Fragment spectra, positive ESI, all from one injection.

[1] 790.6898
{601.5191, 18%} C39H69O4+ (C10H23NO2 lost)
{575.5023, 8%} C37H67O4+
{573.4869, 42%} C37H65O4+
{547.4715, 30%} C35H63O4+
{545.4552, 26%} C35H61O4+
{519.4402, 54%} C33H59O4+
{493.4247, 100%} C31H57O4+
{491.4085, 26%} C31H55O4+
{265.2524, 6%} C18H33O+
{263.2371, 14%} C18H31O+
{237.2216, 9%} C16H29O+
{183.1743, 8%} C12H23O+
{163.1477, 6%} C12H19+
{149.1325, 5%} C11H17+
{137.1324, 6%} C10H17+
{135.1170, 11%} C10H15+
{123.1165, 11%} C9H15+
{121.1010, 12%} C9H13+
{109.1010, 21%} C8H13+
{107.0854, 5%} C8H11+
{97.1008, 6%} C7H13+
{95.0852, 26%} C7H11+
Annotation?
Lipid: TG 46:3 (C49H88O6, [M+NH4]+). Only the total of carbons and double bonds is known. RT = 25.9 min

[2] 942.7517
{622.4905, 46%}
{598.4911, 40%}
{338.2770, 47%}
{337.2738, 97%} C21H37O3+
{203.1795, 57%} C15H23+
{201.1640, 48%} C15H21+
{161.1324, 43%} C12H17+
{159.1169, 42%} C12H15+
{147.1169, 46%} C11H15+
{145.1012, 53%} C11H13+
{135.1169, 40%} C10H15+
{133.1012, 82%} C10H13+
{131.0856, 76%} C10H11+
{121.1011, 66%} C9H13+
{119.0854, 86%} C9H11+
{117.0697, 55%} C9H9+
{109.1010, 49%} C8H13+
{107.0854, 53%} C8H11+
{105.0697, 75%} C8H9+
{95.0853, 90%} C7H11+
{93.0696, 71%} C7H9+
{91.0539, 100%} C7H7+
Which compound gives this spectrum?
Likely formula C61H96O6 ([M+NH4]+, ion C61H100NO6+). RT = 26.0 min

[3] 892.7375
{598.4916, 22%}
{574.4916, 34%}
{573.4877, 29%} C37H65O4+
{572.4750, 27%}
{571.4730, 23%} C37H63O4+
{337.2742, 19%} C21H37O3+
{318.2122, 51%}
{317.2090, 100%}
{311.2586, 35%} C19H35O3+
{203.1795, 18%} C15H23+
{145.1013, 19%} C11H13+
{135.1170, 32%} C10H15+
{133.1013, 27%} C10H13+
{131.0856, 28%} C10H11+
{121.1012, 45%} C9H13+
{119.0856, 29%} C9H11+
{109.1011, 28%} C8H13+
{107.0855, 25%} C8H11+
{105.0698, 24%} C8H9+
{95.0853, 49%} C7H11+
{93.0697, 34%} C7H9+
{91.0540, 31%} C7H7+
Annotation?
[M+NH4]+ of TG 54:8, C57H94O6 (rule-based lipid annotation). RT = 26.1 min

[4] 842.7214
{599.5005, 20%}
{597.4866, 51%} C39H65O4+
{573.4872, 9%} C37H65O4+
{571.4713, 40%} C37H63O4+
{547.4724, 97%} C35H63O4+
{545.4558, 100%} C35H61O4+
{263.2373, 14%} C18H31O+
{261.2209, 20%} C18H29O+
{237.2222, 8%}
{163.1479, 12%} C12H19+
{161.1324, 13%} C12H17+
{149.1321, 13%} C11H17+
{137.1326, 9%} C10H17+
{135.1166, 27%} C10H15+
{133.1005, 16%} C10H13+
{123.1167, 15%} C9H15+
{121.1011, 26%} C9H13+
{109.1009, 29%} C8H13+
{107.0852, 13%} C8H11+
{97.1011, 9%} C7H13+
{95.0852, 33%} C7H11+
{93.0697, 17%} C7H9+
Best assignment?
Lipid: TG 50:5 (C53H92O6, [M+NH4]+). RT = 26.1 min

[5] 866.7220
{621.4882, 14%} C41H65O4+
{599.5028, 18%} C39H67O4+
{595.4733, 13%} C39H63O4+
{593.4540, 13%} C39H61O4+
{545.4564, 14%} C35H61O4+
{521.4563, 100%} C33H61O4+
{318.2122, 22%}
{317.2086, 44%}
{289.1769, 13%}
{159.1168, 11%} C12H15+
{145.1015, 12%} C11H13+
{135.1169, 18%} C10H15+
{133.1010, 14%} C10H13+
{131.0855, 15%} C10H11+
{123.1167, 13%} C9H15+
{121.1010, 26%} C9H13+
{119.0855, 15%} C9H11+
{109.1012, 23%} C8H13+
{107.0853, 14%} C8H11+
{95.0852, 36%} C7H11+
{93.0697, 17%} C7H9+
{91.0540, 15%} C7H7+
Which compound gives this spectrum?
Ion formula probably C55H96NO6+. RT = 26.2 min

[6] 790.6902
{603.5333, 22%} C39H71O4+ (C10H21NO2 lost)
{575.5032, 99%} C37H67O4+
{573.4879, 28%} C37H65O4+
{549.4869, 46%} C35H65O4+
{547.4722, 16%} C35H63O4+
{545.4564, 48%} C35H61O4+
{519.4410, 28%} C33H59O4+
{517.4250, 100%} C33H57O4+
{495.4409, 95%} C31H59O4+
{493.4252, 54%} C31H57O4+
{491.4094, 33%} C31H55O4+
{313.2737, 33%} C19H37O3+
{285.2424, 17%} C17H33O3+
{239.2368, 17%} C16H31O+
{163.1481, 31%} C12H19+
{135.1169, 23%} C10H15+
{123.1168, 22%} C9H15+
{121.1011, 30%} C9H13+
{109.1011, 36%} C8H13+
{107.0854, 18%} C8H11+
{95.0853, 52%} C7H11+
{93.0696, 17%} C7H9+
What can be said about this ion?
Lipid: TG 46:3 (C49H88O6, [M+NH4]+). Only the total of carbons and double bonds is known. RT = 26.2 min

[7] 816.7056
{575.5032, 19%} C37H67O4+
{571.4710, 20%} C37H63O4+
{549.4872, 100%} C35H65O4+
{545.4559, 21%} C35H61O4+
{543.4401, 44%} C35H59O4+
{523.4714, 19%} C33H63O4+
{495.4409, 65%} C31H59O4+
{313.2734, 24%} C19H37O3+
{285.2422, 15%} C17H33O3+
{239.2369, 12%} C16H31O+
{203.1797, 15%} C15H23+
{184.0733, 16%}
{161.1324, 10%} C12H17+
{135.1169, 15%} C10H15+
{133.1010, 13%} C10H13+
{123.1168, 17%} C9H15+
{121.1011, 20%} C9H13+
{119.0854, 15%} C9H11+
{109.1010, 23%} C8H13+
{97.1008, 11%} C7H13+
{95.0852, 33%} C7H11+
{91.0539, 11%} C7H7+
Identity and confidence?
Level 3: TG 48:4 | C51H90O6 | [M+NH4]+. Sum composition; the individual chains are not resolved. RT = 26.4 min

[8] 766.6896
{577.5186, 29%} C37H69O4+ (C10H23NO2 lost)
{549.4874, 50%} C35H65O4+
{523.4722, 25%} C33H63O4+
{521.4566, 70%} C33H61O4+
{495.4409, 53%} C31H59O4+
{494.4278, 9%}
{493.4251, 100%} C31H57O4+
{467.4093, 50%} C29H55O4+
{265.2525, 9%} C18H33O+
{239.2369, 11%} C16H31O+
{237.2215, 9%} C16H29O+
{211.2057, 12%} C14H27O+
{183.1745, 9%} C12H23O+
{155.1430, 9%} C10H19O+
{137.1325, 9%} C10H17+
{135.1168, 11%} C10H15+
{123.1168, 13%} C9H15+
{121.1011, 11%} C9H13+
{111.1167, 7%} C8H15+
{109.1011, 24%} C8H13+
{97.1009, 10%} C7H13+
{95.0852, 31%} C7H11+
Best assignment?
Lipid: TG 44:1 (C47H88O6, [M+NH4]+). RT = 26.5 min

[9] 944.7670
{625.5189, 40%} C41H69O4+
{623.5037, 69%} C41H67O4+
{599.5035, 51%} C39H67O4+
{339.2894, 93%} C21H39O3+
{337.2739, 48%} C21H37O3+
{203.1796, 69%} C15H23+
{201.1641, 43%} C15H21+
{159.1168, 36%} C12H15+
{147.1170, 39%} C11H15+
{145.1012, 53%} C11H13+
{135.1169, 52%} C10H15+
{133.1012, 80%} C10H13+
{131.0856, 76%} C10H11+
{121.1012, 73%} C9H13+
{119.0855, 91%} C9H11+
{117.0698, 56%} C9H9+
{109.1011, 47%} C8H13+
{107.0854, 50%} C8H11+
{105.0697, 73%} C8H9+
{95.0852, 75%} C7H11+
{93.0696, 63%} C7H9+
{91.0540, 100%} C7H7+
Best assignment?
triacylglycerol; TG 58:10; C61H98O6; [M+NH4]+. Sum composition; the individual chains are not resolved. RT = 26.5 min

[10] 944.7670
{927.7837, 79%}
{927.0861, 7%}
{925.8004, 2%}
{909.7570, 6%}
{671.5286, 4%}
{649.5348, 10%}
{647.4847, 9%}
{645.4860, 12%} C43H65O4+
{627.6001, 4%}
{625.4852, 62%} C43H63NO2+•
{623.5184, 100%} C45H67O+
{621.5187, 7%}
{601.5693, 4%} C44H73+
{599.5012, 47%} C39H67O4+
{597.5127, 12%} C39H67NO3+•
{339.2834, 16%}
{337.2557, 6%}
{311.2203, 4%} C18H31O4+
{287.1718, 3%}
{285.1858, 2%}
{269.1897, 4%}
{267.2643, 2%}
Best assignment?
Composition C61H102NO6+; not identified further. Likely class: Glycerolipids. RT = 26.5 min

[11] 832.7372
{601.5184, 7%} C39H69O4+
{587.5023, 25%} C38H67O4+
{575.5030, 22%} C37H67O4+
{573.4870, 58%} C37H65O4+
{561.4876, 64%} C36H65O4+
{559.4714, 31%} C36H63O4+
{549.4880, 9%} C35H65O4+
{547.4712, 29%} C35H63O4+
{537.4874, 13%} C34H65O4+
{535.4713, 100%} C34H63O4+
{533.4557, 17%} C34H61O4+
{263.2369, 14%} C18H31O+
{237.2215, 11%} C16H29O+
{163.1481, 7%} C12H19+
{149.1322, 8%} C11H17+
{137.1324, 11%} C10H17+
{135.1168, 14%} C10H15+
{123.1167, 16%} C9H15+
{121.1010, 18%} C9H13+
{109.1010, 21%} C8H13+
{97.1009, 10%} C7H13+
{95.0852, 29%} C7H11+
Annotation?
Lipid: TG 49:3 (C52H94O6, [M+NH4]+). RT = 26.9 min

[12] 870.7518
{853.7245, 100%} C55H97O6+ (NH3 lost)
{835.7137, 9%}
{625.4982, 4%}
{603.5357, 2%}
{601.5239, 3%}
{599.4913, 10%}
{597.4781, 33%}
{577.5185, 18%} C37H69O4+
{575.5261, 36%} C34H71O6+
{573.5291, 13%}
{571.4918, 8%} C34H67O6+
{550.3417, 1%}
{549.4936, 68%}
{547.5241, 2%}
{523.5758, 2%}
{339.3851, 1%}
{313.3049, 3%}
{311.2903, 1%}
{287.2526, 4%}
{269.2324, 2%}
{261.2393, 1%}
{259.2678, 1%}
Identity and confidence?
Likely formula C55H96O6 ([M+NH4]+, ion C55H100NO6+). RT = 26.9 min

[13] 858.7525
{599.5028, 49%} C39H67O4+
{587.5032, 9%} C38H67O4+
{585.4879, 17%} C38H65O4+
{575.5045, 8%} C37H67O4+
{573.4865, 15%} C37H65O4+
{563.5023, 25%} C36H67O4+
{561.4874, 100%} C36H65O4+
{559.4719, 13%} C36H63O4+
{263.2366, 17%} C18H31O+
{245.2256, 6%} C18H29+
{225.2217, 7%} C15H29O+
{161.1327, 5%} C12H17+
{149.1323, 6%} C11H17+
{147.1168, 6%} C11H15+
{137.1321, 6%} C10H17+
{135.1169, 12%} C10H15+
{133.1010, 7%} C10H13+
{123.1168, 12%} C9H15+
{121.1011, 12%} C9H13+
{109.1011, 17%} C8H13+
{95.0851, 21%} C7H11+
{93.0694, 6%} C7H9+
Best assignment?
Lipid: TG 51:4 (C54H96O6, [M+NH4]+). RT = 26.9 min

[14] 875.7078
{875.7103, 100%} C55H96NaO6+ precursor
{647.5012, 3%} C41H68NaO4+
{625.5178, 1%}
{622.4902, 2%}
{621.4856, 7%}
{620.4731, 4%}
{619.4698, 13%} C39H64NaO4+
{599.5028, 4%}
{598.4907, 2%}
{597.4869, 7%}
{595.4701, 2%}
{593.4546, 4%}
{577.5184, 1%}
{575.5037, 2%} C37H67O4+
{572.4730, 2%}
{571.4703, 11%}
{550.4916, 2%}
{549.4876, 11%} C35H65O4+
{327.2295, 3%} C20H32NaO2+
{313.2739, 2%} C19H37O3+
{311.2583, 2%} C19H35O3+
{95.0853, 2%} C7H11+
Annotation?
Likely formula C55H96O6 ([M+Na]+, ion C55H96NaO6+). Likely class: Glycerolipids. RT = 26.9 min

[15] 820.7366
{685.4019, 7%}
{577.5202, 11%} C37H69O4+
{575.5035, 33%} C37H67O4+
{561.0703, 5%}
{549.4875, 100%} C35H65O4+
{547.4723, 58%} C35H63O4+
{521.4564, 66%} C33H61O4+
{439.8576, 5%}
{330.7049, 5%}
{265.2495, 7%}
{239.2341, 9%}
{237.2221, 15%} C16H29O+
{219.2117, 6%}
{212.0609, 6%}
{149.1322, 8%} C11H17+
{135.1168, 15%} C10H15+
{123.1165, 13%} C9H15+
{121.1010, 12%} C9H13+
{109.1007, 13%} C8H13+
{97.1012, 8%} C7H13+
{95.8998, 5%}
{95.0851, 18%} C7H11+
Best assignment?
Lipid: TG 48:2 (C51H94O6, [M+NH4]+). Only the total of carbons and double bonds is known. RT = 27.0 min

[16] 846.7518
{781.4982, 5%}
{727.6081, 6%}
{607.5905, 6%}
{601.5163, 24%}
{575.5036, 100%} C37H67O4+
{573.4879, 52%} C37H65O4+
{549.4869, 53%} C35H65O4+
{547.4721, 68%} C35H63O4+
{516.1392, 6%}
{263.2368, 12%} C18H31O+
{237.2203, 11%} C16H29O+
{209.2555, 6%}
{201.9334, 5%}
{186.1383, 5%}
{155.0291, 6%}
{149.1317, 6%} C11H17+
{135.1166, 15%} C10H15+
{121.1011, 14%} C9H13+
{109.1010, 19%} C8H13+
{95.0852, 17%} C7H11+
What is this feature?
Lipid: TG 50:3 (C53H96O6, [M+NH4]+). RT = 27.0 min

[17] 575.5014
{575.5035, 100%} C37H67O4+ precursor
{263.2373, 28%} C18H31O+
{245.2268, 10%} C18H29+
{239.2373, 14%} C16H31O+
{175.1482, 10%} C13H19+
{163.1483, 12%} C12H19+
{161.1326, 11%} C12H17+
{151.1483, 9%} C11H19+
{149.1326, 16%} C11H17+
{147.1170, 10%} C11H15+
{137.1327, 21%} C10H17+
{135.1170, 26%} C10H15+
{133.1013, 12%} C10H13+
{123.1169, 37%} C9H15+
{121.1012, 29%} C9H13+
{119.0856, 6%} C9H11+
{111.1168, 8%} C8H15+
{109.1012, 60%} C8H13+
{107.0855, 16%} C8H11+
{97.1010, 21%} C7H13+
{95.0853, 87%} C7H11+
{93.0697, 16%} C7H9+
Which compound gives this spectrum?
Composition C37H67O4+; not identified further. RT = 27.1 min

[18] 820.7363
{577.5167, 8%} C37H69O4+
{575.5027, 75%} C37H67O4+
{551.4958, 5%}
{549.4867, 25%} C35H65O4+
{547.4718, 100%} C35H63O4+
{523.4717, 99%} C33H63O4+
{521.4565, 14%} C33H61O4+
{313.2703, 6%}
{263.2359, 9%} C18H31O+
{245.2273, 4%}
{239.2367, 10%} C16H31O+
{219.2108, 4%} C16H27+
{211.2060, 9%} C14H27O+
{175.1482, 4%} C13H19+
{137.1331, 6%} C10H17+
{135.1167, 5%} C10H15+
{123.1167, 11%} C9H15+
{121.1009, 8%} C9H13+
{111.1161, 7%} C8H15+
{109.1010, 19%} C8H13+
{97.1010, 8%} C7H13+
{95.0852, 23%} C7H11+
Identity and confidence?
Lipid: TG 48:2 (C51H94O6, [M+NH4]+). RT = 27.1 min

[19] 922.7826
{906.5255, 2%}
{905.7472, 82%}
{887.7583, 7%}
{651.4794, 3%}
{649.5241, 18%}
{627.5165, 4%}
{625.5066, 18%} C40H67NO4+•
{623.4903, 18%} C40H65NO4+•
{621.5054, 5%}
{603.5095, 34%}
{601.5401, 55%} C36H73O6+
{599.5436, 5%}
{577.4758, 6%}
{575.5253, 100%} C34H71O6+
{549.4880, 1%}
{339.3803, 3%}
{337.3060, 2%}
{313.2817, 5%}
{295.2798, 2%}
{287.2253, 3%}
{285.2419, 2%}
{269.2970, 2%}
Identity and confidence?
Likely formula C59H100O6 ([M+NH4]+, ion C59H104NO6+). RT = 27.1 min

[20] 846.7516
{601.5201, 24%} C39H69O4+
{577.5203, 9%} C37H69O4+
{575.5028, 76%} C37H67O4+
{573.4872, 99%} C37H65O4+
{551.5012, 16%} C35H67O4+
{549.4868, 100%} C35H65O4+
{547.4711, 33%} C35H63O4+
{313.2744, 12%} C19H37O3+
{263.2365, 12%} C18H31O+
{261.2202, 6%} C18H29O+
{239.2374, 13%} C16H31O+
{237.2207, 12%} C16H29O+
{149.1324, 7%} C11H17+
{137.1326, 10%} C10H17+
{135.1170, 16%} C10H15+
{133.1010, 6%} C10H13+
{123.1167, 16%} C9H15+
{121.1008, 17%} C9H13+
{109.1010, 19%} C8H13+
{97.1008, 5%} C7H13+
{95.0852, 24%} C7H11+
{93.0695, 5%} C7H9+
Identity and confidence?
Level 3: TG 50:3 | C53H96O6 | [M+NH4]+. RT = 27.2 min

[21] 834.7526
{589.5193, 29%} C38H69O4+
{577.5180, 9%} C37H69O4+
{575.5035, 72%} C37H67O4+
{563.5037, 100%} C36H67O4+
{561.4882, 96%} C36H65O4+
{549.4876, 77%} C35H65O4+
{547.4700, 9%} C35H63O4+
{537.4883, 37%} C34H65O4+
{535.4718, 97%} C34H63O4+
{265.2525, 15%} C18H33O+
{251.2373, 10%} C17H31O+
{239.2365, 10%} C16H31O+
{237.2216, 17%} C16H29O+
{149.1325, 9%} C11H17+
{137.1324, 10%} C10H17+
{135.1169, 20%} C10H15+
{123.1169, 16%} C9H15+
{121.1010, 20%} C9H13+
{111.1167, 9%} C8H15+
{109.1010, 23%} C8H13+
{97.1009, 13%} C7H13+
{95.0853, 35%} C7H11+
Best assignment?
[M+NH4]+ of TG 49:2, C52H96O6 (rule-based lipid annotation). Only the total of carbons and double bonds is known. RT = 27.3 min

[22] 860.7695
{601.5186, 43%} C39H69O4+
{589.5187, 19%} C38H69O4+
{587.5031, 47%} C38H67O4+
{575.5031, 55%} C37H67O4+
{573.4869, 7%} C37H65O4+
{563.5034, 100%} C36H67O4+
{561.4879, 53%} C36H65O4+
{265.2524, 10%} C18H33O+
{263.2372, 13%} C18H31O+
{251.2370, 7%} C17H31O+
{239.2371, 5%} C16H31O+
{151.1485, 5%} C11H19+
{149.1326, 8%} C11H17+
{137.1322, 8%} C10H17+
{135.1168, 11%} C10H15+
{123.1167, 13%} C9H15+
{121.1011, 12%} C9H13+
{111.1167, 5%} C8H15+
{109.1011, 19%} C8H13+
{97.1009, 10%} C7H13+
{95.0852, 25%} C7H11+
{93.0696, 5%} C7H9+
What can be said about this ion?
Level 3: TG 51:3 | C54H98O6 | [M+NH4]+. RT = 27.3 min

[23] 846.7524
{601.5178, 6%} C39H69O4+
{577.5189, 14%} C37H69O4+
{575.5017, 14%} C37H67O4+
{573.4872, 100%} C37H65O4+
{551.5034, 86%} C35H67O4+
{549.4877, 20%} C35H65O4+
{547.4746, 11%}
{523.4706, 7%} C33H63O4+
{313.2736, 38%} C19H37O3+
{261.2212, 11%} C18H29O+
{243.2104, 15%} C18H27+
{239.2365, 19%} C16H31O+
{163.1479, 13%} C12H19+
{137.1324, 7%} C10H17+
{135.1167, 9%} C10H15+
{123.1164, 13%} C9H15+
{121.1009, 13%} C9H13+
{109.1011, 17%} C8H13+
{107.0853, 9%} C8H11+
{97.1007, 6%} C7H13+
{95.0852, 21%} C7H11+
{93.0696, 9%} C7H9+
Identity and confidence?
Level 3: TG 50:3 | C53H96O6 | [M+NH4]+. RT = 27.3 min

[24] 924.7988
{908.7089, 9%}
{907.8000, 100%} C59H105NO5+•
{889.7861, 6%}
{653.5419, 2%}
{652.4797, 3%}
{651.5495, 34%}
{629.5538, 1%}
{627.5374, 13%}
{626.4822, 2%}
{625.5278, 22%}
{623.5590, 1%}
{604.5297, 1%}
{603.5574, 20%} C36H75O6+
{602.6133, 1%}
{601.5343, 9%}
{578.5007, 2%}
{577.5322, 17%} C41H69O+
{576.6160, 2%}
{575.5480, 23%}
{339.3443, 2%}
{315.3382, 2%}
{313.3106, 4%}
Identity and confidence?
Composition C59H106NO6+; not identified further. Likely class: Glycerolipids. RT = 27.4 min

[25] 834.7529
{589.5193, 12%} C38H69O4+
{577.5183, 35%} C37H69O4+
{575.5031, 71%} C37H67O4+
{563.5027, 28%} C36H67O4+
{561.4877, 100%} C36H65O4+
{551.5040, 9%} C35H67O4+
{549.4872, 18%} C35H65O4+
{547.4719, 12%} C35H63O4+
{537.4877, 88%} C34H65O4+
{535.4719, 26%} C34H63O4+
{339.2893, 10%} C21H39O3+
{313.2739, 15%} C19H37O3+
{263.2371, 10%} C18H31O+
{239.2368, 11%} C16H31O+
{225.2214, 9%} C15H29O+
{137.1324, 9%} C10H17+
{135.1168, 11%} C10H15+
{123.1168, 15%} C9H15+
{121.1010, 13%} C9H13+
{109.1010, 21%} C8H13+
{97.1009, 8%} C7H13+
{95.0852, 29%} C7H11+
Identity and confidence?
triacylglycerol; TG 49:2; C52H96O6; [M+NH4]+. RT = 27.4 min

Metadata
Organism: Homo sapiens
Study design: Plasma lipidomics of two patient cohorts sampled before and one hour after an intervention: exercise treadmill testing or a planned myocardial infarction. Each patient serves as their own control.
Extract: modified Folch chloroform/methanol
Method: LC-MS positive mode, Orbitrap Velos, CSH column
Material: plasma
Study: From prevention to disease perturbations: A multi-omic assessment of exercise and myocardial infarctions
